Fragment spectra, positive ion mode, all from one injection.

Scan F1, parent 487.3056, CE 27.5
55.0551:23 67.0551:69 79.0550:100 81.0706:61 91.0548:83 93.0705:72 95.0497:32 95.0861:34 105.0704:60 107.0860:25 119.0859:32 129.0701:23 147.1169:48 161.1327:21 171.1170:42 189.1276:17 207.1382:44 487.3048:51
Ion formula C29H43O6+; adduct and structure open.
Fragment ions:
  55.0551 C4H7+
  67.0551 C5H7+
  79.0550 C6H7+
  81.0706 C6H9+
  91.0548 C7H7+
  93.0705 C7H9+
  95.0497 C6H7O+
  95.0861 C7H11+
  105.0704 C8H9+
  107.0860 C8H11+
  119.0859 C9H11+
  129.0701 C10H9+
  147.1169 C11H15+
  161.1327 C12H17+
  171.1170 C13H15+
  189.1276 C13H17O+
  207.1382 C13H19O2+
  487.3048 C29H43O6+ (precursor)

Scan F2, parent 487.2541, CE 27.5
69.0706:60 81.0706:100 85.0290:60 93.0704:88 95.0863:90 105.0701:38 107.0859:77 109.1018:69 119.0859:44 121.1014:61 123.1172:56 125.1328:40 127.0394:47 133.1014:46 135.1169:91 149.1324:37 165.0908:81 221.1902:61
Ion formula C24H39O10+; adduct and structure open.
Fragment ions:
  69.0706 C5H9+
  81.0706 C6H9+
  85.0290 C4H5O2+
  93.0704 C7H9+
  95.0863 C7H11+
  105.0701 C8H9+
  107.0859 C8H11+
  109.1018 C8H13+
  119.0859 C9H11+
  121.1014 C9H13+
  123.1172 C9H15+
  125.1328 C9H17+
  127.0394 C6H7O3+
  133.1014 C10H13+
  135.1169 C10H15+
  149.1324 C11H17+
  165.0908 C10H13O2+
  221.1902 C15H25O+

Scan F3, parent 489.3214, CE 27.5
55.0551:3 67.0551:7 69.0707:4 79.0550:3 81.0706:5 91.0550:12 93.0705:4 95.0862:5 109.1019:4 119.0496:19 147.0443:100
Ion formula C29H45O6+; adduct and structure open.
Fragment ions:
  67.0551 C5H7+
  81.0706 C6H9+
  91.0550 C7H7+
  93.0705 C7H9+
  95.0862 C7H11+
  109.1019 C8H13+
  119.0496 C8H7O+
  147.0443 C9H7O2+

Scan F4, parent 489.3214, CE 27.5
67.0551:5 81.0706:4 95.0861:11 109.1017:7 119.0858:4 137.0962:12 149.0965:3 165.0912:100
Ion formula C29H45O6+; adduct and structure open. Class: Prenol lipids.
Fragment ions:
  67.0551 C5H7+
  81.0706 C6H9+
  95.0861 C7H11+
  109.1017 C8H13+
  137.0962 C9H13O+
  165.0912 C10H13O2+

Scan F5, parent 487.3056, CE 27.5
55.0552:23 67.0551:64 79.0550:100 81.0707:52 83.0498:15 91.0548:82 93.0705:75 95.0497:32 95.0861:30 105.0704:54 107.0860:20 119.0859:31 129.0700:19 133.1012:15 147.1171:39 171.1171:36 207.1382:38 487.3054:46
Ion formula C29H43O6+; adduct and structure open.
Fragment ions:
  55.0552 C4H7+
  67.0551 C5H7+
  79.0550 C6H7+
  81.0707 C6H9+
  83.0498 C5H7O+
  91.0548 C7H7+
  93.0705 C7H9+
  95.0497 C6H7O+
  95.0861 C7H11+
  105.0704 C8H9+
  107.0860 C8H11+
  119.0859 C9H11+
  129.0700 C10H9+
  133.1012 C10H13+
  147.1171 C11H15+
  171.1171 C13H15+
  207.1382 C13H19O2+
  487.3054 C29H43O6+ (precursor)

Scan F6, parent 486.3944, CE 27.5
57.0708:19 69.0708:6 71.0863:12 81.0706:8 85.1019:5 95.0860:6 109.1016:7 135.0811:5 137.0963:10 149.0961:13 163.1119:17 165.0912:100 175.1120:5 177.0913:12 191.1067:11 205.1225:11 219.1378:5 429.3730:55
Ion formula C31H52NO3+; adduct and structure open. Class: Prenol lipids.
Fragment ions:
  57.0708 C4H9+
  69.0708 C5H9+
  71.0863 C5H11+
  81.0706 C6H9+
  85.1019 C6H13+
  95.0860 C7H11+
  109.1016 C8H13+
  135.0811 C9H11O+
  137.0963 C9H13O+
  149.0961 C10H13O+
  163.1119 C11H15O+
  165.0912 C10H13O2+
  175.1120 C12H15O+
  177.0913 C11H13O2+
  191.1067 C12H15O2+
  205.1225 C13H17O2+
  219.1378 C14H19O2+
  429.3730 C29H49O2+ loss of C2H3NO

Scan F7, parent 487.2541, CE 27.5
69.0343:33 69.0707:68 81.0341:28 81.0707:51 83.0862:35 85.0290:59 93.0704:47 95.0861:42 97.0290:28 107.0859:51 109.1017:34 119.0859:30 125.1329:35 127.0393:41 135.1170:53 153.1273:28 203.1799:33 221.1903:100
Ion formula C24H39O10+; adduct and structure open.
Fragment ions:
  69.0343 C4H5O+
  69.0707 C5H9+
  81.0341 C5H5O+
  81.0707 C6H9+
  83.0862 C6H11+
  85.0290 C4H5O2+
  93.0704 C7H9+
  95.0861 C7H11+
  97.0290 C5H5O2+
  107.0859 C8H11+
  109.1017 C8H13+
  119.0859 C9H11+
  125.1329 C9H17+
  127.0393 C6H7O3+
  135.1170 C10H15+
  153.1273 C10H17O+
  203.1799 C15H23+
  221.1903 C15H25O+

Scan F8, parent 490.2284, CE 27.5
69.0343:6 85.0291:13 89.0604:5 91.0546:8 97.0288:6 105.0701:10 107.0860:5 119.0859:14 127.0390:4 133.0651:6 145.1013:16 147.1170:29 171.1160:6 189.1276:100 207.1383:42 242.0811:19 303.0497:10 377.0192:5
C22H36NO11+; most likely C22H32O11 as [M+NH4]+. No structure assigned.
Fragment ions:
  69.0343 C4H5O+
  85.0291 C4H5O2+
  89.0604 C4H9O2+
  91.0546 C7H7+
  97.0288 C5H5O2+
  105.0701 C8H9+
  107.0860 C8H11+
  119.0859 C9H11+
  127.0390 C6H7O3+
  133.0651 C9H9O+
  145.1013 C11H13+
  147.1170 C11H15+
  189.1276 C13H17O+
  207.1383 C13H19O2+
  242.0811 C14H12NO3+

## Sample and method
Species named by the depositors: Nephrolepis auriculata
Mass spectrometer: Q Exactive
Dataset: Reference metabolome of Nephrolepis auriculata, several tissues, redundant spectra removed
